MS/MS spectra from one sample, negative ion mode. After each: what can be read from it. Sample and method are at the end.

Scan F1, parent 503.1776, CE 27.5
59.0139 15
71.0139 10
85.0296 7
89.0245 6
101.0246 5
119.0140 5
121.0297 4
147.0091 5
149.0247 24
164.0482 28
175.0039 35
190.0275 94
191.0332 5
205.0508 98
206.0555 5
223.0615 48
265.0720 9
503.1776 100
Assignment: Composition C22H31O13-; not identified further. Likely class: Fatty Acyls.
Peak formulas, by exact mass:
- 503.1776 C22H31O13- (precursor)
- 265.0720 C13H13O6-
- 223.0615 C11H11O5-
- 205.0508 C11H9O4-
- 190.0275 C10H6O4-•
- 164.0482 C9H8O3-•
- 149.0247 C8H5O3-
- 121.0297 C7H5O2-
- 101.0246 C4H5O3-
- 89.0245 C3H5O3-
- 85.0296 C4H5O2-
- 71.0139 C3H3O2-
- 59.0139 C2H3O2-

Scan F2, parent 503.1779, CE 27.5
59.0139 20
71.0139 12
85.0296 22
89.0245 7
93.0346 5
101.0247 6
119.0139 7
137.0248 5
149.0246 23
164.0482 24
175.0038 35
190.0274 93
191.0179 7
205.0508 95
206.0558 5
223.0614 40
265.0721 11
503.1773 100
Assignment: Composition C22H31O13-; not identified further. Likely class: Fatty Acyls.
Peak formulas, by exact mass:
- 503.1773 C22H31O13- (precursor)
- 265.0721 C13H13O6-
- 223.0614 C11H11O5-
- 205.0508 C11H9O4-
- 190.0274 C10H6O4-•
- 164.0482 C9H8O3-•
- 149.0246 C8H5O3-
- 137.0248 C7H5O3-
- 101.0247 C4H5O3-
- 93.0346 C6H5O-
- 89.0245 C3H5O3-
- 85.0296 C4H5O2-
- 71.0139 C3H3O2-
- 59.0139 C2H3O2-

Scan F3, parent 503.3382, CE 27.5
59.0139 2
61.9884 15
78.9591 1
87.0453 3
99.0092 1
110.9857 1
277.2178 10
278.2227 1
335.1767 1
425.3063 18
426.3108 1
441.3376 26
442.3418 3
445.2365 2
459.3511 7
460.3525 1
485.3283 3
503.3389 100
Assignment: Composition C30H47O6-; not identified further.
Peak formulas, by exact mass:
- 503.3389 C30H47O6- (precursor)
- 485.3283 C30H45O5- (loss of H2O)
- 441.3376 C29H45O3- (loss of CH2O3)
- 425.3063 C28H41O3- (loss of C2H6O3)
- 277.2178 C18H29O2-
- 99.0092 C4H3O3-
- 87.0453 C4H7O2-
- 59.0139 C2H3O2-

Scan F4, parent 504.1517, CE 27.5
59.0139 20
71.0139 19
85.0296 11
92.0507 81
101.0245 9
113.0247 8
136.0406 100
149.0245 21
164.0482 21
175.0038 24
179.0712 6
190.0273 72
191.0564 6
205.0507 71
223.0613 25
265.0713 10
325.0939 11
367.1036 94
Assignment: Tentative composition C24H26NO11-.
Peak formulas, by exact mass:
- 367.1036 C17H19O9- (loss of C7H7NO2)
- 325.0939 C15H17O8- (loss of C9H9NO3)
- 265.0713 C13H13O6-
- 223.0613 C11H11O5-
- 205.0507 C11H9O4-
- 191.0564 C7H11O6-
- 190.0273 C10H6O4-•
- 179.0712 C10H11O3-
- 164.0482 C9H8O3-•
- 149.0245 C8H5O3-
- 136.0406 C7H6NO2-
- 113.0247 C5H5O3-
- 101.0245 C4H5O3-
- 92.0507 C6H6N-
- 85.0296 C4H5O2-
- 71.0139 C3H3O2-
- 59.0139 C2H3O2-

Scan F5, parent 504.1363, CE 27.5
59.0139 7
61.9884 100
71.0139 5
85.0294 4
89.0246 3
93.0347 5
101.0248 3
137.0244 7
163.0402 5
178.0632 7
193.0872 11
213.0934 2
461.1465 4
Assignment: Formula only (level 4): ion C20H26NO14-; adduct uncertain.
Peak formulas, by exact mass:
- 193.0872 C11H13O3-
- 163.0402 C9H7O3-
- 137.0244 C7H5O3-
- 93.0347 C6H5O-
- 85.0294 C4H5O2-
- 71.0139 C3H3O2-
- 59.0139 C2H3O2-

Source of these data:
Study organism: Phyllostachys edulis
Instrument: Q Exactive
Title: Reference metabolome of Phyllostachys edulis, several tissues, redundant spectra removed
